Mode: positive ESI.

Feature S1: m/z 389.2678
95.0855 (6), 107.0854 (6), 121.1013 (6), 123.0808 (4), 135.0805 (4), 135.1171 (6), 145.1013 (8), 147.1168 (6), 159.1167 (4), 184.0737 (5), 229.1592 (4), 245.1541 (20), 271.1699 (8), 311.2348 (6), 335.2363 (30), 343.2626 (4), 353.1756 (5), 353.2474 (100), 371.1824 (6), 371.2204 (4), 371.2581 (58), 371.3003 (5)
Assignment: Ion formula C24H37O4+; adduct and structure open. Class: Steroids and steroid derivatives. Elutes at 821 s.
Possible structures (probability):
9(11),(5beta)-Cholenic acid-3alpha-ol-12-one, CC(CCC(=O)O)C1CCC2C3CCC4CC(O)CCC4(C)C3=CC(=O)C12C as [M+H]+ 0.06
3beta,7alpha,12alpha-Trihydroxychol-5-en-24-oic Acid, CC(CCC(=O)O)C1CCC2C3C(O)C=C4CC(O)CCC4(C)C3CC(O)C12C as [M+H-H2O]+ 0.05
something else 0.89
Peak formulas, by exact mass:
371.2581 = C24H35O3+ (loss of H2O)
353.2474 = C24H33O2+ (loss of 2 H2O)
343.2626 = C23H35O2+ (loss of CH2O2)
335.2363 = C24H31O+ (loss of 3 H2O)
271.1699 = C18H23O2+
245.1541 = C16H21O2+
229.1592 = C16H21O+
159.1167 = C12H15+
147.1168 = C11H15+
145.1013 = C11H13+
135.1171 = C10H15+
135.0805 = C9H11O+
123.0808 = C8H11O+
121.1013 = C9H13+
107.0854 = C8H11+
95.0855 = C7H11+

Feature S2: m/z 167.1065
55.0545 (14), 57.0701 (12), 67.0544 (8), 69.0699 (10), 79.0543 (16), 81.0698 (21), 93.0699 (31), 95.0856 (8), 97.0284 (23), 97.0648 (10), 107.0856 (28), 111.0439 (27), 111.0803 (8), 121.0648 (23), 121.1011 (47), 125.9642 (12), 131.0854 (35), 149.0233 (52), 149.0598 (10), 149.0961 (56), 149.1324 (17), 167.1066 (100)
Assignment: Ion formula C10H15O2+; adduct and structure open. Elutes at 814 s.
Peak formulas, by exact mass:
167.1066 = C10H15O2+ (precursor)
149.0961 = C10H13O+ (loss of H2O)
131.0854 = C10H11+ (loss of 2 H2O)
121.1011 = C9H13+ (loss of CH2O2)
121.0648 = C8H9O+ (loss of C2H6O)
111.0803 = C7H11O+ (loss of C3H4O)
111.0439 = C6H7O2+ (loss of C4H8)
107.0856 = C8H11+ (loss of C2H4O2)
97.0648 = C6H9O+ (loss of C4H6O)
97.0284 = C5H5O2+ (loss of C5H10)
95.0856 = C7H11+ (loss of C3H4O2)
93.0699 = C7H9+ (loss of C3H6O2)
81.0698 = C6H9+ (loss of C4H6O2)
79.0543 = C6H7+ (loss of C4H8O2)
69.0699 = C5H9+ (loss of C5H6O2)
67.0544 = C5H7+
57.0701 = C4H9+
55.0545 = C4H7+

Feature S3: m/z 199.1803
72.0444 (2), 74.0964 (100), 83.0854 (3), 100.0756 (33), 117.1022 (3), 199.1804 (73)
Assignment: Likely formula C11H22N2O ([M+H]+, ion C11H23N2O+). Class: Organic carbonic acids and derivatives. Elutes at 813 s.
Possible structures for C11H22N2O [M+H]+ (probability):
3-cyclohexyl-1,1-diethylurea, CCN(CC)C(=O)NC1CCCCC1 0.20
something else 0.80
Peak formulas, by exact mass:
199.1804 = C11H23N2O+ (precursor)
100.0756 = C5H10NO+ (loss of C6H13N)
74.0964 = C4H12N+

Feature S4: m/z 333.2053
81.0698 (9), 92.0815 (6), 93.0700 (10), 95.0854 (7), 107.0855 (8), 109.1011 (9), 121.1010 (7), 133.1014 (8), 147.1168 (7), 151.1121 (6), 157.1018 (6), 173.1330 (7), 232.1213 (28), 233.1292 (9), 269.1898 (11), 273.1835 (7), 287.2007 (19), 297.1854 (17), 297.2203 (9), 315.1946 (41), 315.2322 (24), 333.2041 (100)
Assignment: Ion formula C20H29O4+; adduct and structure open. Elutes at 814 s.
Peak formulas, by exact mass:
333.2041 = C20H29O4+ (precursor)
315.1946 = C20H27O3+ (loss of H2O)
297.1854 = C20H25O2+ (loss of 2 H2O)
287.2007 = C19H27O2+ (loss of CH2O2)
269.1898 = C19H25O+ (loss of CH2O2 + H2O)
173.1330 = C13H17+
157.1018 = C12H13+
151.1121 = C10H15O+
147.1168 = C11H15+
133.1014 = C10H13+
121.1010 = C9H13+
109.1011 = C8H13+
107.0855 = C8H11+
95.0854 = C7H11+
93.0700 = C7H9+
81.0698 = C6H9+

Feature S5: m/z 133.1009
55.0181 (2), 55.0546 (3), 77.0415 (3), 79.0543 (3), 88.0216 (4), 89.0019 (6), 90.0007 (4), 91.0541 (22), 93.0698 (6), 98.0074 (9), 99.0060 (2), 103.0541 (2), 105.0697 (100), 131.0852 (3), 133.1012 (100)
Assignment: Ion formula C10H13+; adduct and structure open. Elutes at 812 s.
Peak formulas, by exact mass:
133.1012 = C10H13+ (precursor)
105.0697 = C8H9+ (loss of C2H4)
93.0698 = C7H9+ (loss of C3H4)
91.0541 = C7H7+ (loss of C3H6)

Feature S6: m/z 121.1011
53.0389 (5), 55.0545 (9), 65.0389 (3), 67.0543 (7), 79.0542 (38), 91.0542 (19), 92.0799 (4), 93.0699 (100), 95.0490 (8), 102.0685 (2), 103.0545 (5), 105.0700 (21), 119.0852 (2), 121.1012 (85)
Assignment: Ion formula C9H13+; adduct and structure open. Elutes at 820 s.
Peak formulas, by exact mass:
121.1012 = C9H13+ (precursor)
105.0700 = C8H9+ (loss of CH4)
93.0699 = C7H9+ (loss of C2H4)
91.0542 = C7H7+ (loss of C2H6)
79.0542 = C6H7+ (loss of C3H6)
67.0543 = C5H7+ (loss of C4H6)
55.0545 = C4H7+ (loss of C5H6)
53.0389 = C4H5+ (loss of C5H8)

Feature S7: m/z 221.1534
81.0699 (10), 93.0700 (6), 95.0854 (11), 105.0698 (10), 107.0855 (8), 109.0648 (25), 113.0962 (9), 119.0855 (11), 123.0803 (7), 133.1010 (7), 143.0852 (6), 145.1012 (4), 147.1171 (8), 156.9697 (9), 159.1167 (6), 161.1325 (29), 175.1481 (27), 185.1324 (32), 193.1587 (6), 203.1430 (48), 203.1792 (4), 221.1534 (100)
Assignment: Ion formula C14H21O2+; adduct and structure open. Elutes at 818 s.
Peak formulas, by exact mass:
221.1534 = C14H21O2+ (precursor)
203.1430 = C14H19O+ (loss of H2O)
193.1587 = C13H21O+ (loss of CO)
185.1324 = C14H17+ (loss of 2 H2O)
175.1481 = C13H19+ (loss of CH2O2)
161.1325 = C12H17+ (loss of C2H4O2)
159.1167 = C12H15+ (loss of C2H6O2)
147.1171 = C11H15+ (loss of C3H6O2)
145.1012 = C11H13+ (loss of C3H8O2)
143.0852 = C11H11+ (loss of C3H10O2)
133.1010 = C10H13+ (loss of C4H8O2)
123.0803 = C8H11O+ (loss of C6H10O)
119.0855 = C9H11+
113.0962 = C7H13O+
109.0648 = C7H9O+
107.0855 = C8H11+
105.0698 = C8H9+
95.0854 = C7H11+
93.0700 = C7H9+
81.0699 = C6H9+

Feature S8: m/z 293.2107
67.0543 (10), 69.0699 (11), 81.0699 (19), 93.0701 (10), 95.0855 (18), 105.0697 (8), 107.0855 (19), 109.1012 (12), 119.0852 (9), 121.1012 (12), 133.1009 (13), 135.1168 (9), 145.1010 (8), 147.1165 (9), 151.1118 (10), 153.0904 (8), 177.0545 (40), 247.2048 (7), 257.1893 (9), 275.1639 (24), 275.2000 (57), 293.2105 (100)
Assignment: Ion formula C18H29O3+; adduct and structure open. Elutes at 829 s.
Peak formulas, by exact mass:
293.2105 = C18H29O3+ (precursor)
275.2000 = C18H27O2+ (loss of H2O)
257.1893 = C18H25O+ (loss of 2 H2O)
247.2048 = C17H27O+ (loss of CH2O2)
153.0904 = C9H13O2+
151.1118 = C10H15O+
147.1165 = C11H15+
145.1010 = C11H13+
135.1168 = C10H15+
133.1009 = C10H13+
121.1012 = C9H13+
119.0852 = C9H11+
109.1012 = C8H13+
107.0855 = C8H11+
105.0697 = C8H9+
95.0855 = C7H11+
93.0701 = C7H9+
81.0699 = C6H9+
69.0699 = C5H9+
67.0543 = C5H7+

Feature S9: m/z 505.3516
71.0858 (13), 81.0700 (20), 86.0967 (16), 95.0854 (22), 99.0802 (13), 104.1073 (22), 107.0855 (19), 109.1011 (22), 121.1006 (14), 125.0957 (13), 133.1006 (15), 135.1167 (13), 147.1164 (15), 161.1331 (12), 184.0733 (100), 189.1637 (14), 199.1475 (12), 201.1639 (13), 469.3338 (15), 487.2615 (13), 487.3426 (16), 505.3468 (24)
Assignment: Formula only (level 4): ion C30H49O6+; adduct uncertain. Elutes at 815 s.
Peak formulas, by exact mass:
505.3468 = C30H49O6+ (precursor)
487.3426 = C30H47O5+ (loss of H2O)
201.1639 = C15H21+
199.1475 = C15H19+
189.1637 = C14H21+
184.0733 = C9H12O4+•
161.1331 = C12H17+
147.1164 = C11H15+
135.1167 = C10H15+
133.1006 = C10H13+
125.0957 = C8H13O+
121.1006 = C9H13+
109.1011 = C8H13+
107.0855 = C8H11+
99.0802 = C6H11O+
95.0854 = C7H11+
81.0700 = C6H9+
71.0858 = C5H11+

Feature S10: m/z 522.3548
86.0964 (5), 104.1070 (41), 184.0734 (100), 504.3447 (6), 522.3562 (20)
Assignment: Lipid: LPC 18:1 (C26H52NO7P, [M+H]+). The chain is known only by its carbons and double bonds. Elutes at 816 s.
Peak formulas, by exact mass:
522.3562 = C26H53NO7P+ (precursor)
504.3447 = C26H51NO6P+ (loss of H2O)
184.0734 = C5H15NO4P+
104.1070 = C5H14NO+
86.0964 = C5H12N+

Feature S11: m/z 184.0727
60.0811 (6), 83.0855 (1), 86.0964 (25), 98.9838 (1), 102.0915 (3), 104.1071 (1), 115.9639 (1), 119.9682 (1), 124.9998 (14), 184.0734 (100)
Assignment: Ion formula C5H15NO4P+; adduct and structure open. May be an in-source fragment. Elutes at 820 s.
Peak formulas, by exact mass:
184.0734 = C5H15NO4P+ (precursor)
124.9998 = C2H6O4P+ (loss of C3H9N)
102.0915 = C5H12NO+ (loss of H3O3P)
86.0964 = C5H12N+ (loss of H3PO4)
60.0811 = C3H10N+

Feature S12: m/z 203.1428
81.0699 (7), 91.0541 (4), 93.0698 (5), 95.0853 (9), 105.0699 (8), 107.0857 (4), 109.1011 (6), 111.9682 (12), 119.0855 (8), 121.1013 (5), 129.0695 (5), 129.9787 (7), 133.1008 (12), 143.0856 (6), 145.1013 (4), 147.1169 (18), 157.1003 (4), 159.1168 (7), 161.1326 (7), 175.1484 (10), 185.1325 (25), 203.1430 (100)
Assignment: Ion formula C14H19O+; adduct and structure open. Co-elutes with S7, which gives this ion as a fragment: possibly formed in the source. Elutes at 820 s.
Peak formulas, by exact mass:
203.1430 = C14H19O+ (precursor)
185.1325 = C14H17+ (loss of H2O)
175.1484 = C13H19+ (loss of CO)
161.1326 = C12H17+ (loss of C2H2O)
159.1168 = C12H15+ (loss of C2H4O)
157.1003 = C12H13+ (loss of C2H6O)
147.1169 = C11H15+ (loss of C3H4O)
145.1013 = C11H13+ (loss of C3H6O)
143.0856 = C11H11+ (loss of C3H8O)
133.1008 = C10H13+ (loss of C4H6O)
129.0695 = C10H9+ (loss of C4H10O)
121.1013 = C9H13+ (loss of C5H6O)
119.0855 = C9H11+ (loss of C5H8O)
109.1011 = C8H13+ (loss of C6H6O)
107.0857 = C8H11+ (loss of C6H8O)
105.0699 = C8H9+ (loss of C6H10O)
95.0853 = C7H11+
93.0698 = C7H9+
91.0541 = C7H7+
81.0699 = C6H9+

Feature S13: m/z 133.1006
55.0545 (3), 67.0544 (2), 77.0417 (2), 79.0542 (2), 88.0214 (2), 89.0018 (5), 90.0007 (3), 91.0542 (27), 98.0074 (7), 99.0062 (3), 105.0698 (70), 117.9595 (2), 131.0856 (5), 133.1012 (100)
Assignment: Ion formula C10H13+; adduct and structure open. Elutes at 822 s.
Peak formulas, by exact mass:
133.1012 = C10H13+ (precursor)
105.0698 = C8H9+ (loss of C2H4)
91.0542 = C7H7+ (loss of C3H6)

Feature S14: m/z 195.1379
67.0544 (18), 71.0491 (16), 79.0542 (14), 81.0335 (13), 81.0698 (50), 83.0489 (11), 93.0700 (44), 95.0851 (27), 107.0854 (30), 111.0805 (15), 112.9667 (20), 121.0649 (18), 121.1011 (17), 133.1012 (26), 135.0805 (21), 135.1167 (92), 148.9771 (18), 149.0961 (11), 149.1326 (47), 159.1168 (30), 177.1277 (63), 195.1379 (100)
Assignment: Ion formula C12H19O2+; adduct and structure open. Class: Lactones. Elutes at 811 s.
Peak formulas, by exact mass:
195.1379 = C12H19O2+ (precursor)
177.1277 = C12H17O+ (loss of H2O)
159.1168 = C12H15+ (loss of 2 H2O)
149.1326 = C11H17+ (loss of CH2O2)
149.0961 = C10H13O+ (loss of C2H6O)
135.1167 = C10H15+ (loss of C2H4O2)
135.0805 = C9H11O+ (loss of C3H8O)
133.1012 = C10H13+ (loss of C2H6O2)
121.1011 = C9H13+ (loss of C3H6O2)
121.0649 = C8H9O+ (loss of C4H10O)
111.0805 = C7H11O+ (loss of C5H8O)
107.0854 = C8H11+ (loss of C4H8O2)
95.0851 = C7H11+
93.0700 = C7H9+
83.0489 = C5H7O+
81.0698 = C6H9+
81.0335 = C5H5O+
79.0542 = C6H7+
71.0491 = C4H7O+
67.0544 = C5H7+

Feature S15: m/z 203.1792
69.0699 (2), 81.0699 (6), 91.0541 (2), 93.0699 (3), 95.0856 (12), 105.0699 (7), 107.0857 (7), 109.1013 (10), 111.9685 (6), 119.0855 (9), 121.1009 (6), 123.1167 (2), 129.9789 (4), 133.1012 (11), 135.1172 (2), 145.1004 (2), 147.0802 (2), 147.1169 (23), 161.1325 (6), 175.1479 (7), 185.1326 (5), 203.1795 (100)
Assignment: Ion formula C15H23+; adduct and structure open. Elutes at 824 s.
Peak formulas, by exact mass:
203.1795 = C15H23+ (precursor)
175.1479 = C13H19+ (loss of C2H4)
161.1325 = C12H17+ (loss of C3H6)
147.1169 = C11H15+ (loss of C4H8)
145.1004 = C11H13+ (loss of C4H10)
135.1172 = C10H15+ (loss of C5H8)
133.1012 = C10H13+ (loss of C5H10)
123.1167 = C9H15+ (loss of C6H8)
121.1009 = C9H13+ (loss of C6H10)
119.0855 = C9H11+ (loss of C6H12)
109.1013 = C8H13+ (loss of C7H10)
107.0857 = C8H11+ (loss of C7H12)
105.0699 = C8H9+ (loss of C7H14)
95.0856 = C7H11+
93.0699 = C7H9+
91.0541 = C7H7+
81.0699 = C6H9+
69.0699 = C5H9+

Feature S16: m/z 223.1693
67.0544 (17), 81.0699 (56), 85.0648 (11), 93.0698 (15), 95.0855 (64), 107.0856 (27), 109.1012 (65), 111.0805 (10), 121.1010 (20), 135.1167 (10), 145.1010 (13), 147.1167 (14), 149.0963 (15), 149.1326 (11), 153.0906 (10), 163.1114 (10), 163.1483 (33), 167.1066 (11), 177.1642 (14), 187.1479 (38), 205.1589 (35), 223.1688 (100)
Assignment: Ion formula C14H23O2+; adduct and structure open. Elutes at 827 s.
Peak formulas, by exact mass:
223.1688 = C14H23O2+ (precursor)
205.1589 = C14H21O+ (loss of H2O)
187.1479 = C14H19+ (loss of 2 H2O)
177.1642 = C13H21+ (loss of CH2O2)
167.1066 = C10H15O2+ (loss of C4H8)
163.1483 = C12H19+ (loss of C2H4O2)
163.1114 = C11H15O+ (loss of C3H8O)
153.0906 = C9H13O2+ (loss of C5H10)
149.1326 = C11H17+ (loss of C3H6O2)
149.0963 = C10H13O+ (loss of C4H10O)
147.1167 = C11H15+ (loss of C3H8O2)
145.1010 = C11H13+ (loss of C3H10O2)
135.1167 = C10H15+ (loss of C4H8O2)
121.1010 = C9H13+
111.0805 = C7H11O+
109.1012 = C8H13+
107.0856 = C8H11+
95.0855 = C7H11+
93.0698 = C7H9+
85.0648 = C5H9O+
81.0699 = C6H9+
67.0544 = C5H7+

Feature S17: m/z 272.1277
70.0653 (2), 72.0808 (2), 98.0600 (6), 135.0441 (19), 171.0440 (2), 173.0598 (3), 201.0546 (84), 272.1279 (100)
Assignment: Level 3: C16H17NO3 | [M+H]+ | Piperyline or isomer | O=C(C=CC=Cc1ccc2c(c1)OCO2)N1CCCC1. (Benzodioxoles). Elutes at 828 s.
Peak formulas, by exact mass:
272.1279 = C16H18NO3+ (precursor)
201.0546 = C12H9O3+ (loss of C4H9N)
173.0598 = C11H9O2+ (loss of C5H9NO)
171.0440 = C11H7O2+
135.0441 = C8H7O2+
98.0600 = C5H8NO+

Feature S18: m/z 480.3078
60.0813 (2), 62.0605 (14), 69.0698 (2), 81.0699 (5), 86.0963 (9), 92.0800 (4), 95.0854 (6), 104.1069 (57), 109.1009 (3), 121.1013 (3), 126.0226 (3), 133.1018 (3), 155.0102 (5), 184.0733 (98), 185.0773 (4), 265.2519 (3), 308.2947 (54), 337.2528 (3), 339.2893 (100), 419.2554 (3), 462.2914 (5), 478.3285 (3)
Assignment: Ion formula C23H47NO7P+; adduct and structure open. Class: Glycerophospholipids. Elutes at 823 s.
Peak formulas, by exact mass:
339.2893 = C21H39O3+
308.2947 = C20H38NO+
184.0733 = C5H15NO4P+
155.0102 = C3H8O5P+
104.1069 = C5H14NO+
95.0854 = C7H11+
86.0963 = C5H12N+
81.0699 = C6H9+
62.0605 = C2H8NO+

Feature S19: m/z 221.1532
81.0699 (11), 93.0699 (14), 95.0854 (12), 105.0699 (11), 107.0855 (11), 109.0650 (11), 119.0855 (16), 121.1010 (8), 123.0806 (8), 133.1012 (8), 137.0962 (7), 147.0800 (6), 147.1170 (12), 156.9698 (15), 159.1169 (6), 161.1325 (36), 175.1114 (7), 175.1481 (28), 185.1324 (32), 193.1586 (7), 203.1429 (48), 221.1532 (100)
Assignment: Ion formula C14H21O2+; adduct and structure open. Elutes at 809 s.
Peak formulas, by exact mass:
221.1532 = C14H21O2+ (precursor)
203.1429 = C14H19O+ (loss of H2O)
193.1586 = C13H21O+ (loss of CO)
185.1324 = C14H17+ (loss of 2 H2O)
175.1481 = C13H19+ (loss of CH2O2)
175.1114 = C12H15O+ (loss of C2H6O)
161.1325 = C12H17+ (loss of C2H4O2)
159.1169 = C12H15+ (loss of C2H6O2)
147.1170 = C11H15+ (loss of C3H6O2)
147.0800 = C10H11O+ (loss of C4H10O)
137.0962 = C9H13O+ (loss of C5H8O)
133.1012 = C10H13+ (loss of C4H8O2)
123.0806 = C8H11O+ (loss of C6H10O)
121.1010 = C9H13+
119.0855 = C9H11+
109.0650 = C7H9O+
107.0855 = C8H11+
105.0699 = C8H9+
95.0854 = C7H11+
93.0699 = C7H9+
81.0699 = C6H9+

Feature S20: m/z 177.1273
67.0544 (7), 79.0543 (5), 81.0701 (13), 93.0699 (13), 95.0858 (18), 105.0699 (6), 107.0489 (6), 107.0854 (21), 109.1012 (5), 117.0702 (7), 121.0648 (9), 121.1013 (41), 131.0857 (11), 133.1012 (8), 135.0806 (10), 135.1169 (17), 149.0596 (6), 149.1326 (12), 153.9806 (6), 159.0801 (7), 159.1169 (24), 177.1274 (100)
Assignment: Ion formula C12H17O+; adduct and structure open. Co-elutes with S14, which gives this ion as a fragment: possibly formed in the source. Elutes at 814 s.
Peak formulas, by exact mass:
177.1274 = C12H17O+ (precursor)
159.1169 = C12H15+ (loss of H2O)
149.1326 = C11H17+ (loss of CO)
135.1169 = C10H15+ (loss of C2H2O)
135.0806 = C9H11O+ (loss of C3H6)
133.1012 = C10H13+ (loss of C2H4O)
131.0857 = C10H11+ (loss of C2H6O)
121.1013 = C9H13+ (loss of C3H4O)
121.0648 = C8H9O+ (loss of C4H8)
117.0702 = C9H9+ (loss of C3H8O)
109.1012 = C8H13+ (loss of C4H4O)
107.0854 = C8H11+ (loss of C4H6O)
107.0489 = C7H7O+ (loss of C5H10)
105.0699 = C8H9+ (loss of C4H8O)
95.0858 = C7H11+ (loss of C5H6O)
93.0699 = C7H9+ (loss of C5H8O)
81.0701 = C6H9+ (loss of C6H8O)
79.0543 = C6H7+ (loss of C6H10O)
67.0544 = C5H7+

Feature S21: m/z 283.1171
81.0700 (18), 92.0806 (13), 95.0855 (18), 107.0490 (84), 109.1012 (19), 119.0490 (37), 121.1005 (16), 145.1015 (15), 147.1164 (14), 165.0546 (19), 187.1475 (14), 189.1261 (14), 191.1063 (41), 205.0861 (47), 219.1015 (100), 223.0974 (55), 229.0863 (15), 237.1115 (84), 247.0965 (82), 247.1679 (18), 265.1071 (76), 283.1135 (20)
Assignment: Likely formula C14H18O6 ([M+H]+, ion C14H19O6+). Elutes at 810 s.
Peak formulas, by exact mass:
265.1071 = C14H17O5+ (loss of H2O)
247.0965 = C14H15O4+ (loss of 2 H2O)
237.1115 = C13H17O4+ (loss of CH2O2)
229.0863 = C14H13O3+ (loss of 3 H2O)
223.0974 = C12H15O4+ (loss of C2H4O2)
219.1015 = C13H15O3+ (loss of CH2O2 + H2O)
205.0861 = C12H13O3+ (loss of C2H6O3)
191.1063 = C12H15O2+ (loss of C2H4O4)
165.0546 = C9H9O3+
147.1164 = C11H15+
145.1015 = C11H13+
121.1005 = C9H13+
119.0490 = C8H7O+
109.1012 = C8H13+
107.0490 = C7H7O+
95.0855 = C7H11+
81.0700 = C6H9+

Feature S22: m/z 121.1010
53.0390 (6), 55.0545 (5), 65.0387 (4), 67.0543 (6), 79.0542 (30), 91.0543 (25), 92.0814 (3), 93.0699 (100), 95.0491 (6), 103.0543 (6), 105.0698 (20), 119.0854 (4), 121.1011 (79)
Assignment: Ion formula C9H13+; adduct and structure open. Elutes at 827 s.
Peak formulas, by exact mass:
121.1011 = C9H13+ (precursor)
105.0698 = C8H9+ (loss of CH4)
93.0699 = C7H9+ (loss of C2H4)
91.0543 = C7H7+ (loss of C2H6)
79.0542 = C6H7+ (loss of C3H6)
67.0543 = C5H7+ (loss of C4H6)
55.0545 = C4H7+ (loss of C5H6)
53.0390 = C4H5+ (loss of C5H8)

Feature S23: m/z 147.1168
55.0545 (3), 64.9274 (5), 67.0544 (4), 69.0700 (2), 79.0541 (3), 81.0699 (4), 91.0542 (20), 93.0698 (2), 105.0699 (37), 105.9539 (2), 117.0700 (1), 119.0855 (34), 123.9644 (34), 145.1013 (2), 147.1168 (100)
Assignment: Ion formula C11H15+; adduct and structure open. Elutes at 823 s.
Peak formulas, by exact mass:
147.1168 = C11H15+ (precursor)
119.0855 = C9H11+ (loss of C2H4)
105.0699 = C8H9+ (loss of C3H6)
93.0698 = C7H9+ (loss of C4H6)
91.0542 = C7H7+ (loss of C4H8)
81.0699 = C6H9+ (loss of C5H6)
79.0541 = C6H7+ (loss of C5H8)
69.0700 = C5H9+ (loss of C6H6)
67.0544 = C5H7+ (loss of C6H8)
55.0545 = C4H7+ (loss of C7H8)

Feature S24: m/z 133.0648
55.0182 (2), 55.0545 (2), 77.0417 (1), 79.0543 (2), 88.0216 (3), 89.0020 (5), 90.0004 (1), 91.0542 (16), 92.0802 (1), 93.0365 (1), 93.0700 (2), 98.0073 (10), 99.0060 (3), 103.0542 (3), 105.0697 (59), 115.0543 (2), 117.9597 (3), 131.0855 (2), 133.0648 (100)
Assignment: Ion formula C9H9O+; adduct and structure open. May be an in-source fragment. Elutes at 815 s.
Peak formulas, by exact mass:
133.0648 = C9H9O+ (precursor)
105.0697 = C8H9+ (loss of CO)
103.0542 = C8H7+ (loss of CH2O)
91.0542 = C7H7+ (loss of C2H2O)

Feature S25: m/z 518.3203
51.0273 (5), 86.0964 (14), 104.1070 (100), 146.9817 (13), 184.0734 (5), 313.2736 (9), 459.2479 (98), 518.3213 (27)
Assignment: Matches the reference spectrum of LPC 16:0: C24H50NO7P, ion [M+Na]+. (lysophosphatidylcholine). Elutes at 822 s.
Peak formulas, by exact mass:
518.3213 = C24H50NNaO7P+ (precursor)
459.2479 = C21H41NaO7P+ (loss of C3H9N)
313.2736 = C19H37O3+
146.9817 = C2H5NaO4P+
104.1070 = C5H14NO+
86.0964 = C5H12N+

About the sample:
Species: Homo sapiens
Treatment: vegan diet
Method: LC-MS/MS positive, data-dependent MS2 setting IE1
Extract: lyophilized
Material: stool
Title: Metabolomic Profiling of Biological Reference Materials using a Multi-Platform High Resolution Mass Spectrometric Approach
